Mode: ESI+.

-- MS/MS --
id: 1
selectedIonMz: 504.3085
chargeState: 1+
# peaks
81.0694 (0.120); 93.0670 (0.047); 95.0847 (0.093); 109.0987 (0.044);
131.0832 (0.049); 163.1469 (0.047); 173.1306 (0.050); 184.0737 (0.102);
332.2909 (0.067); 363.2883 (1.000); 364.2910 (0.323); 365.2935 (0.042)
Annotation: Ion formula C25H47NO7P+; adduct and structure open. Class: Glycerophospholipids. (p = 1.00). RT 6.4 min.

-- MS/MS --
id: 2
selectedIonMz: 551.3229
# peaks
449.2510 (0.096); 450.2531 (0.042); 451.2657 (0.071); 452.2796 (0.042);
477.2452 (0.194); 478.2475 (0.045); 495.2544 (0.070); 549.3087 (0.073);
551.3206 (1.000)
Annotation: Not annotated. RT 8.5 min.

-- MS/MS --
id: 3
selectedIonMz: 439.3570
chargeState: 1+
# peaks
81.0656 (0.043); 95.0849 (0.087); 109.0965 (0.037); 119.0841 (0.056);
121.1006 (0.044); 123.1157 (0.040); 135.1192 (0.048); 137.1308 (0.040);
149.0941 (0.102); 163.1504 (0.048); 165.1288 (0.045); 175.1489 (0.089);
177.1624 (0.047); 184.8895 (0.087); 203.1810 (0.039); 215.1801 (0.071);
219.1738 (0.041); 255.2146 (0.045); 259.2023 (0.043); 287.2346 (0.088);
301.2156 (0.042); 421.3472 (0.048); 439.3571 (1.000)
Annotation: Assigned ions: 287.2346 C20H31O+, 149.0941 C10H13O+. Ion formula C30H47O2+; adduct and structure open. (p = 0.95). RT 9.1 min.

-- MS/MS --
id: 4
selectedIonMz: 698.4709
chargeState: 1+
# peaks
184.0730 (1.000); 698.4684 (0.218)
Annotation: phosphatidylcholine; PC 30:4; C38H68NO8P; [M+H]+. RT 9.2 min.

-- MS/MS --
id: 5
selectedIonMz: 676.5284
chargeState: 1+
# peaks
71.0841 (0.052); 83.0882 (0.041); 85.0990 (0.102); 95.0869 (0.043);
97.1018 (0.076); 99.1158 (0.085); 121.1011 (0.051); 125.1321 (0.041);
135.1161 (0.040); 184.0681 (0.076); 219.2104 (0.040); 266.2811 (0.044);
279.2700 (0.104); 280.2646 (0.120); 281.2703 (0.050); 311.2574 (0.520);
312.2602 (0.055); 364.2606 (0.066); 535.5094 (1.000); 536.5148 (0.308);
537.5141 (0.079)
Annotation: Ion formula C37H75NO7P+; adduct and structure open. (p = 0.99). RT 9.6 min.

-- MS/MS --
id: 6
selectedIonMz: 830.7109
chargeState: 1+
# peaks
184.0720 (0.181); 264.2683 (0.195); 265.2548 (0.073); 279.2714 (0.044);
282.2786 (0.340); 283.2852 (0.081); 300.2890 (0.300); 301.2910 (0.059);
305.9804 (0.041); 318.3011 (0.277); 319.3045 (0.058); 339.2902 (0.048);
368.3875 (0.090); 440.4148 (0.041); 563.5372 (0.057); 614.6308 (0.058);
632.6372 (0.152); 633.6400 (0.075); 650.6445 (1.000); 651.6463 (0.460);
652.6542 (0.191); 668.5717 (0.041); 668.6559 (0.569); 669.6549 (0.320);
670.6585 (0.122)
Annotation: Assigned ions: 650.6445 C42H84NO3+, 282.2786 C18H36NO+. C48H96NO9+; most likely C48H95NO9 as [M+H]+. No structure assigned. (p = 0.98). RT 9.8 min.

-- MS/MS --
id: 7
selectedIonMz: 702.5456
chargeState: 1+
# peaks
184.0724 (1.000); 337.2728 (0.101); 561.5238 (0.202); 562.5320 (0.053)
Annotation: Ion formula C39H77NO7P+; adduct and structure open. Class: Glycerophospholipids. (p = 0.99). RT 10.0 min.

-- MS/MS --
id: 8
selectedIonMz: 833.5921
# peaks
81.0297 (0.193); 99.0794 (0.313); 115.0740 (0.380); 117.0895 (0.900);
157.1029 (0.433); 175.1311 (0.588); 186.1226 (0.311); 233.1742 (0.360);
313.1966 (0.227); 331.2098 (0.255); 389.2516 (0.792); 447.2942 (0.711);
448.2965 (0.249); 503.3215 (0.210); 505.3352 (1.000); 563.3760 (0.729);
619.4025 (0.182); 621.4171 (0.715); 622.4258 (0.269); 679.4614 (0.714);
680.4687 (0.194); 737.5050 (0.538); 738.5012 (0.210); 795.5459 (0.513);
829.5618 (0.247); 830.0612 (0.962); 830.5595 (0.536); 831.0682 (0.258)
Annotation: Not annotated. RT 10.1 min.

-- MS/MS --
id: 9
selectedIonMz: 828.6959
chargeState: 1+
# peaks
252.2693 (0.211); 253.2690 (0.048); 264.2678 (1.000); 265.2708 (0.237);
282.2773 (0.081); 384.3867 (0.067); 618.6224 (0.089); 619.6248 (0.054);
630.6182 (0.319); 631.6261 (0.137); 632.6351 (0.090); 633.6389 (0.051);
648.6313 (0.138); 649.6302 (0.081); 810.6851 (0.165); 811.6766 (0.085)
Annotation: C48H94NO9+; most likely C48H93NO9 as [M+H]+. No structure assigned. Class: Sphingolipids. (p = 0.99). RT 10.2 min.
Possible structures for C48H93NO9 [M+H]+ (probability): CCCCCCCCCCCCCC=CC(O)C(COC1OC(CO)C(O)C(O)C1O)NC(=O)OCCCCCCCCCCCCCCCCCCCCCCC 0.07; other 0.93

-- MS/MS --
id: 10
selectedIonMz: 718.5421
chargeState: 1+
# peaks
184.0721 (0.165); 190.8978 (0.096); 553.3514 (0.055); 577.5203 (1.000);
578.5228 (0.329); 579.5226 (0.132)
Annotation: Ion formula C39H77NO8P+; adduct and structure open. Class: Glycerophospholipids. (p = 1.00). RT 10.4 min.

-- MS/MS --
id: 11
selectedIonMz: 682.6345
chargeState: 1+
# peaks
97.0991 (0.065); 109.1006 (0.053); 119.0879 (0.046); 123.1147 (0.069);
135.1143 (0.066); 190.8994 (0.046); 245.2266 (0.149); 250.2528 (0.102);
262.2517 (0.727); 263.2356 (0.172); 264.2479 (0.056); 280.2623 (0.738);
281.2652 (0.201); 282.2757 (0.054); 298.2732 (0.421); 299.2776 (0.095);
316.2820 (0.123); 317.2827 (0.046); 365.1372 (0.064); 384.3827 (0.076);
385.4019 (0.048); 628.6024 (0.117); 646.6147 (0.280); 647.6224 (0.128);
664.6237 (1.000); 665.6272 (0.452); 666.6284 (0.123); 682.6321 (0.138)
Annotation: Peaks explained: 664.6237 C42H82NO4+, 280.2623 C18H34NO+, 262.2517 C18H32N+. C42H84NO5+; most likely C42H83NO5 as [M+H]+. No structure assigned. (p = 0.98). RT 10.6 min.

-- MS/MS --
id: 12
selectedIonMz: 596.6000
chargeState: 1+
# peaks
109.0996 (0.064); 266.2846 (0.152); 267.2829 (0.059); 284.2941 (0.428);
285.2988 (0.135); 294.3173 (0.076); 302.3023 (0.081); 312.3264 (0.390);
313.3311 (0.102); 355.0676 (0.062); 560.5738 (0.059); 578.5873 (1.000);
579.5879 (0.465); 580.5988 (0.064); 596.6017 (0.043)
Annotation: Fragments: 578.5873 C38H76NO2+, 284.2941 C18H38NO+. Tentative: Cer 38:0;O2 (C38H77NO3, [M+H]+). Sum composition; the individual chains are not resolved. RT 11.0 min.

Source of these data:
Species: Homo sapiens
MS platform: maXis
Sample metadata: method: C18 RP-UHPLC, positive, Bruker maXis Impact; treatment: after probiotic supplement; material: vaginal swab; clinical group: pregnant
Dataset: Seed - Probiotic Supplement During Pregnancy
